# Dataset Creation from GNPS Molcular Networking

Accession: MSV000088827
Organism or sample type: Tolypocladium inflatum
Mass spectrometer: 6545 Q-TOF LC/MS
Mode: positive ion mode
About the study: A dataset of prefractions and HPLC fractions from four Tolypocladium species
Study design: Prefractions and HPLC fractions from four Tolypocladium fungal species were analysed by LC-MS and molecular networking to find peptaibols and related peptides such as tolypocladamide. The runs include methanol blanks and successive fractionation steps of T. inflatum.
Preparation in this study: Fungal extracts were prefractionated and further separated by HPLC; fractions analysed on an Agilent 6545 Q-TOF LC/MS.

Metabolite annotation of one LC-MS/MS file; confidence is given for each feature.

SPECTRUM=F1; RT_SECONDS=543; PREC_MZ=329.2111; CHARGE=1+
81.0688;3.6
118.0485;4.2
121.1024;4.1
159.0808;6.0 C11H11O+
161.0955;10.0 C11H13O+
189.0904;5.2 C12H13O2+
195.1143;6.6
201.1277;100.0 C14H17O+
202.1315;39.7
213.1248;7.0
228.1469;4.2
241.1579;11.4 C17H21O+ (loss of C4H8O2)
241.1940;7.6
242.1614;4.1
258.1964;5.0
267.1755;5.8 C19H23O+ (loss of C2H6O2)
267.2119;4.5
283.2056;10.5 C20H27O+ (loss of CH2O2)
286.1439;4.1
287.1661;18.3
301.1229;3.6
329.2114;97.1 C21H29O3+ precursor
$$$$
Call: C21H29O3+; most likely C21H28O3 as [M+H]+. No structure assigned. Class: Prenol lipids.
Structure candidates for C21H28O3 [M+H]+, most likely first: 0.09 Cc1cc2c(cc1C(C)C)C(=O)CC1C(C)(C(=O)O)CCCC21C (in silico) | 0.07 CCC1(C(=O)O)CCCC2(C)c3ccc(C(C)C)cc3C(=O)CC12 | 0.06 Cc1c(C(C)C)ccc2c1C(=O)CC1C(C)(C(=O)O)CCCC21C | 0.04 methyl 7-oxodehydroabietate, COC(=O)C1(C)CCCC2(C)c3ccc(C(C)C)cc3C(=O)CC12 | 0.74 not listed

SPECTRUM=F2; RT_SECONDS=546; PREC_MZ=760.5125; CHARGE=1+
57.0700;4.4 C4H9+
87.0423;2.9
88.0382;4.4
97.1020;4.4 C7H13+
105.0698;3.3
123.1167;7.8 C9H15+
189.1629;3.6
239.2327;2.0
263.2371;3.2
350.2672;4.1
352.2835;2.9
381.1364;2.4
429.1626;2.7
575.5026;100.0 C37H67O4+
576.5064;52.2
577.5164;31.6
578.5170;8.1
743.0150;2.0
760.5228;3.0
$$$$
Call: Level 3: PS 34:2 | C40H74NO10P | [M+H]+.

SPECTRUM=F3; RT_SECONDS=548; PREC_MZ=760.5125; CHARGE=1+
111.1167;4.3 C8H15+
135.1168;2.6
185.0746;2.9
247.2378;2.6
338.2771;2.8
351.2725;3.4
393.2390;2.6
519.3206;2.3
542.2370;3.6
575.5032;100.0 C37H67O4+
576.5062;68.3
577.5151;38.3
578.5198;10.7
626.1610;2.2
760.5071;2.1 C40H75NO10P+ precursor
$$$$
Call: PS 34:2, C40H74NO10P, [M+H]+; phosphatidylserine by its class-specific fragments.

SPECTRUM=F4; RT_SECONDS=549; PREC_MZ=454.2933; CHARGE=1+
62.0597;30.1 C2H8NO+
89.0787;17.0
132.9857;30.1
138.9950;38.5
142.9497;4.9
173.0193;37.4
177.1135;7.1
194.1024;5.3
199.0917;6.2
207.1037;22.9
212.2023;19.6
216.0611;22.2
216.9903;10.3
279.2132;32.2
282.2774;11.2
313.2736;100.0 C19H37O3+
314.2760;66.3
336.1619;21.1
338.1810;20.9
375.2096;12.5
396.2081;24.7
409.3110;5.7
$$$$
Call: [M+H]+ of LPE 16:0, C21H44NO7P (rule-based lipid annotation).

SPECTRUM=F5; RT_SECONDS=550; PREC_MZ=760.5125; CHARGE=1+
57.0697;2.0
83.0864;3.5
91.0551;5.4 C7H7+
217.1400;2.0
235.1682;2.9
263.2365;4.4 C18H31O+
313.2744;2.8
337.2715;4.2
351.2722;3.9
393.2360;2.4
499.2900;4.2
575.5034;100.0 C37H67O4+
576.5062;62.5
577.5156;33.0
578.5215;11.3
716.2534;3.3
760.5082;2.9 C40H75NO10P+ precursor
$$$$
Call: PS 34:2, C40H74NO10P, [M+H]+; phosphatidylserine by its class-specific fragments.

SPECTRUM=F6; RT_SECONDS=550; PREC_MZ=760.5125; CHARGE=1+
55.0550;27.2 C4H7+
57.0701;100.0 C4H9+
67.0542;63.1 C5H7+
69.0700;40.6 C5H9+
71.0860;42.4 C5H11+
79.0538;9.1 C6H7+
81.0705;50.9 C6H9+
83.0870;26.7
85.1004;25.8 C6H13+
86.1038;9.8
88.0389;9.7 C3H6NO2+
95.0849;46.1 C7H11+
96.0877;8.8
98.9848;16.8 H4O4P+
105.0701;8.4 C8H9+
109.1002;16.3
110.1045;13.1
113.0954;9.6 C7H13O+
121.1015;19.3 C9H13+
124.9983;7.3
133.1005;10.9 C10H13+
155.0113;10.9 C3H8O5P+
$$$$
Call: Ion formula C40H75NO10P+; adduct and structure open. Class: Glycerophospholipids.

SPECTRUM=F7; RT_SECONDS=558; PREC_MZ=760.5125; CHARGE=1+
67.0526;3.8
71.0850;10.3 C5H11+
73.0648;2.8
81.0679;6.0
184.0733;9.3
263.2357;2.1
264.2409;2.1
337.2739;2.6
393.2418;2.6
394.2397;2.9
462.2594;3.2
480.2657;2.0
544.3437;2.2
575.5062;100.0
576.5088;56.8
577.5184;48.4 C37H69O4+
578.5282;10.5
579.5321;3.1
760.5104;5.4 C40H75NO10P+ precursor
$$$$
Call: phosphatidylserine; PS 34:2; C40H74NO10P; [M+H]+.

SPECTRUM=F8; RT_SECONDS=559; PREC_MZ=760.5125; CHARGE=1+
57.0707;8.8 C4H9+
69.0693;2.8
91.0545;4.4 C7H7+
106.0499;2.6
169.9338;2.1
184.0738;2.6
239.2360;3.3
383.1631;2.0
389.1738;2.2
575.5048;100.0 C37H67O4+
576.5082;61.8
577.5193;38.3 C37H69O4+
578.5233;4.8
668.9325;2.2
760.5067;2.5 C40H75NO10P+ precursor
$$$$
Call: PS 34:2, C40H74NO10P, [M+H]+; phosphatidylserine by its class-specific fragments.

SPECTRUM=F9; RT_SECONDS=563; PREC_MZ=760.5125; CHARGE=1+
69.0686;3.7
81.0691;5.0 C6H9+
185.0697;3.7
327.2675;2.6
350.2736;4.1
351.2764;2.5
393.2447;2.1
480.2709;2.4
498.2727;2.2
518.7629;2.2
575.3879;2.3
575.5020;100.0 C37H67O4+
576.5068;42.6
577.5173;25.6
578.5214;5.6
$$$$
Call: [M+H]+ of PS 34:2, C40H74NO10P (rule-based lipid annotation).

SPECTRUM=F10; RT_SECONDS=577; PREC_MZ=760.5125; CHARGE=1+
57.0687;2.6
81.0693;3.2
97.1007;3.2
141.1642;3.2
239.2378;3.2
313.2743;3.6
337.2765;3.2
575.5039;100.0 C37H67O4+
576.5062;57.5
577.5173;22.1
578.5177;12.4
612.7097;2.2
$$$$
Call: PS 34:2, C40H74NO10P, [M+H]+; phosphatidylserine by its class-specific fragments.

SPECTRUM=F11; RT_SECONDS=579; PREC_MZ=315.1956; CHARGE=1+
53.0389;14.6 C4H5+
55.0545;28.8 C4H7+
57.0339;17.0 C3H5O+
77.0382;39.3 C6H5+
91.0552;100.0 C7H7+
93.0711;14.4
105.0694;88.8 C8H9+
106.0363;26.9
107.0838;26.1
115.0546;40.2 C9H7+
118.0721;16.9
119.0854;16.8 C9H11+
120.0889;26.1
127.0525;16.9
141.0701;60.4 C11H9+
156.0965;12.5
159.0784;14.2
179.0862;21.3
182.1050;17.6
188.1142;17.9
193.1014;12.8
216.1428;12.4
$$$$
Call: Ion formula C20H27O3+; adduct and structure open.

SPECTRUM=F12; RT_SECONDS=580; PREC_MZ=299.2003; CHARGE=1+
58.9615;10.4
81.0716;7.2
84.0878;10.4
91.0532;10.3
100.0748;7.5
134.1054;5.7
147.1165;6.5 C11H15+
155.0855;19.6 C12H11+
167.0866;6.5
181.1014;7.3 C14H13+
195.1158;5.9
196.1245;7.8
197.1330;15.3 C15H17+
210.1374;8.4
211.1489;94.3 C16H19+ (loss of C4H8O2)
212.1512;22.2
213.1537;5.6
238.1708;15.3 C18H22+•
253.1949;100.0 C19H25+ (loss of CH2O2)
254.2005;21.5
258.1363;7.1
272.2092;5.6
$$$$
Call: Ion formula C20H27O2+; adduct and structure open.

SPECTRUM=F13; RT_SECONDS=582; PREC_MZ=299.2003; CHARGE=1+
67.0542;26.0 C5H7+
79.0527;19.4
91.0545;57.3 C7H7+
105.0698;25.3 C8H9+
115.0568;22.3
128.0620;34.8 C10H8+•
129.0689;20.7
130.0721;29.7
132.0905;20.0
141.0704;42.3 C11H9+
143.0856;22.5 C11H11+
153.0708;27.6 C12H9+
155.0848;29.9 C12H11+
165.0698;72.4
166.0762;36.5
167.0848;36.7 C13H11+
168.0920;32.3
169.1018;27.0 C13H13+
179.0856;29.2
181.1013;100.0 C14H13+
193.1034;39.4
195.1165;63.8 C15H15+
$$$$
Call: Ion formula C20H27O2+; adduct and structure open.

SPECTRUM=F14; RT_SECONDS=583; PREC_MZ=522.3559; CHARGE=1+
60.0447;10.2 C2H6NO+
60.0816;14.5 C3H10N+
61.0840;6.9
69.0697;9.8 C5H9+
71.0744;5.4
71.0849;6.6 C5H11+
75.0447;4.5 C3H7O2+
86.0966;45.0 C5H12N+
87.0984;8.9
89.0592;3.5
95.0599;8.1
98.9826;15.0
104.1065;34.8 C5H14NO+
106.0508;7.1 C3H8NO3+
109.1013;3.7
127.0048;2.8
130.0497;3.4
135.1166;16.2 C10H15+
166.0631;4.0 C5H13NO3P+
184.0735;100.0 C5H15NO4P+
283.1553;3.2
354.3014;2.4
$$$$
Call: Fragments are those of a lysophosphatidylcholine. Mass fits LPC 18:1, C26H52NO7P, as [M+H]+.

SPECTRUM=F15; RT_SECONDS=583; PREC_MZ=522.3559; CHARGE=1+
55.0555;18.8
56.0500;56.6 C3H6N+
57.0712;36.2
60.0803;53.6 C3H10N+
64.9777;33.3
70.0727;22.1
79.0534;17.5 C6H7+
82.0732;12.4
83.0485;10.9 C5H7O+
86.0968;100.0 C5H12N+
87.1004;17.1
88.0359;12.6
104.1068;73.3 C5H14NO+
109.1001;14.1
120.9549;16.2
125.0003;75.2 C2H6O4P+
137.0010;15.0
166.0620;11.8 C5H13NO3P+
184.0740;46.5 C5H15NO4P+
201.1125;28.1 C10H17O4+
260.8882;14.1
353.1562;13.9
$$$$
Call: [M+H]+ of LPC 18:1, C26H52NO7P (rule-based lipid annotation).

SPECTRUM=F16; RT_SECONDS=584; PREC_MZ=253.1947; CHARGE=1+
55.0545;19.5 C4H7+
57.0693;6.5 C4H9+
69.0713;19.6
121.0999;7.1
156.0901;16.6
163.0382;7.2
169.1035;15.8
173.1335;11.2 C13H17+ (loss of C6H8)
181.1000;9.7
195.1116;6.0
196.1233;21.2
197.1357;4.4
211.1477;100.0 C16H19+ (loss of C3H6)
212.1534;30.5
213.1588;7.9
214.0944;7.7
238.1709;6.8
239.1423;6.9
253.1968;20.0 C19H25+ precursor
$$$$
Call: Ion formula C19H25+; adduct and structure open. May be an in-source fragment.

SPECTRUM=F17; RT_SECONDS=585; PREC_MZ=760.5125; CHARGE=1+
89.0601;5.8
350.2682;4.0 C21H36NO3+
377.3265;2.1
480.2719;2.6
498.2776;2.6
575.5043;100.0 C37H67O4+
576.5063;60.5
577.5179;24.3 C37H69O4+
578.5201;4.6
745.5284;4.2
760.5043;2.0 C40H75NO10P+ precursor
$$$$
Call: [M+H]+ of PS 34:2, C40H74NO10P (rule-based lipid annotation).

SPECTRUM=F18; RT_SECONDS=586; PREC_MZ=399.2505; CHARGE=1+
55.0540;73.5 C4H7+
57.0700;64.0 C4H9+ (*CCCC)
58.0727;4.1
59.0491;8.6 C3H7O+
83.0863;36.2 C6H11+
89.0609;23.5
98.9838;35.9 H4O4P+
101.0962;100.0 C6H13O+ (*CCOCCCC)
102.0997;18.1
115.0767;4.7
117.0692;22.5 C9H9+
125.0005;19.4 C2H6O4P+
143.0102;46.9 C2H8O5P+
199.0728;45.2 C6H16O5P+
200.0195;7.5
200.0747;28.5
201.0774;17.8
251.1445;13.6
271.1483;2.7
299.1612;2.9
370.2050;21.6
384.1550;9.9
$$$$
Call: Tri(butoxyethyl)phosphate, CCCCOCCOP(=O)(OCCOCCCC)OCCOCCCC; C18H39O7P, [M+H]+. No standard was run. Class: Organic phosphoric acids and derivatives.
Structure candidates for C18H39O7P [M+H]+, most likely first: 0.92 Tri(butoxyethyl)phosphate, CCCCOCCOP(=O)(OCCOCCCC)OCCOCCCC | 0.08 not listed

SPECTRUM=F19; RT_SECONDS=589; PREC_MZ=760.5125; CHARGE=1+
95.0852;3.1
109.1006;3.4
133.0842;2.4
147.1171;2.7
263.2365;3.5
350.2681;8.2
575.5040;100.0 C37H67O4+
576.5085;48.4
577.5175;25.7
578.5212;11.4
742.1233;2.5
$$$$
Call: Lipid: PS 34:2 (C40H74NO10P, [M+H]+).

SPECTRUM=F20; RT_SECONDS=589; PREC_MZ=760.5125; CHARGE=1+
57.0708;63.0 C4H9+
67.0547;52.9 C5H7+
69.0704;48.6 C5H9+
71.0859;56.5 C5H11+
81.0698;53.6 C6H9+
83.0857;38.4 C6H11+
85.1010;20.1 C6H13+
88.0393;31.1 C3H6NO2+
95.0857;94.3 C7H11+
97.1006;18.3 C7H13+
107.0856;23.9 C8H11+
109.1008;20.8 C8H13+
123.1164;35.2 C9H15+
133.1013;27.7 C10H13+
135.1153;16.9
147.1143;18.0
263.2372;21.2 C18H31O+
337.2735;16.5 C21H37O3+
575.5026;100.0 C37H67O4+
576.5063;60.7
577.5144;81.8
578.5185;27.1
$$$$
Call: phosphatidylserine; PS 34:2; C40H74NO10P; [M+H]+. Sum composition; the individual chains are not resolved.

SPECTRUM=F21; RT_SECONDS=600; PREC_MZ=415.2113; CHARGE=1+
57.0341;17.7 C3H5O+
67.0546;6.5 C5H7+
69.0339;7.0 C4H5O+
73.0275;5.1 C3H5O2+
81.0705;4.4 C6H9+
89.0595;12.8
91.0523;10.1
93.0703;7.0 C7H9+
95.0856;3.0
98.9831;3.0
105.0682;2.7
107.0867;14.6
119.0852;100.0 C9H11+
120.0888;11.5
120.9894;4.2
121.0909;5.7
143.0829;2.6
150.0895;3.9
155.0105;2.5
156.0164;2.6
254.8643;3.5
293.1320;4.6
$$$$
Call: Ion formula C24H31O6+; adduct and structure open.

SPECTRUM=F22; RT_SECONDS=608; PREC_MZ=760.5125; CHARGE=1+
81.0713;3.4
89.0588;4.8
184.0731;2.2
245.2259;2.3
313.2738;2.1
350.2686;4.0
575.5031;100.0 C37H67O4+
576.5072;55.9
577.5168;19.3
578.5185;8.0
760.5137;3.0 C40H75NO10P+ precursor
$$$$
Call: PS 34:2, C40H74NO10P, [M+H]+; phosphatidylserine by its class-specific fragments.

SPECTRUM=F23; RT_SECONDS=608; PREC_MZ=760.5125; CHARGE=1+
55.0543;19.8 C4H7+
57.0705;76.1 C4H9+
67.0545;52.7 C5H7+
69.0702;42.3 C5H9+
71.0859;42.1 C5H11+
72.0888;18.0
81.0697;63.5 C6H9+
83.0858;55.4 C6H11+
85.1004;31.0 C6H13+
88.0394;43.5 C3H6NO2+
95.0854;93.9 C7H11+
109.1016;34.0 C8H13+
121.1029;36.2
123.1160;37.1 C9H15+
137.1315;22.7
239.2359;31.3
263.2352;23.8
351.2718;17.8
575.5023;100.0 C37H67O4+
576.5056;82.4
577.5175;46.0
578.5269;22.9
$$$$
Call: Fragments are those of a phosphatidylserine. Mass fits PS 34:2, C40H74NO10P, as [M+H]+.

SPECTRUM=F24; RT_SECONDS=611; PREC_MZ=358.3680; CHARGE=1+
56.0572;14.2
57.0708;100.0 C4H9+
69.0700;37.6 C5H9+
70.0653;83.4
88.0780;4.3
105.0717;12.9
107.0868;24.5
119.0854;26.0
167.0829;5.7
169.0990;27.6
204.0964;46.9
211.1096;13.8
332.3589;14.8
$$$$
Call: Ion formula C22H48NO2+; adduct and structure open. Class: Fatty Acyls.

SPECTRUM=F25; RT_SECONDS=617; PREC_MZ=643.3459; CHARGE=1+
57.0715;17.0
58.0656;3.0
73.0283;10.3 C3H5O2+
84.0450;7.1
85.1007;6.0 C6H13+
87.0421;5.8
89.0596;17.3
93.0335;5.5 C6H5O+
133.0851;3.2
189.0419;3.4
273.1274;4.3 C20H17O+
311.0579;2.8
311.1126;100.0 C15H19O7+
312.1142;9.3
313.1198;3.2
329.1173;10.6 C22H17O3+
355.2249;56.5 C21H32NaO3+
356.2274;24.6
375.1431;3.2
447.2849;3.1
627.3868;3.5
643.3471;61.8 C34H52NaO10+ precursor
$$$$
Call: C34H52NaO10+; most likely C34H52O10 as [M+Na]+. No structure assigned. Class: Prenol lipids.
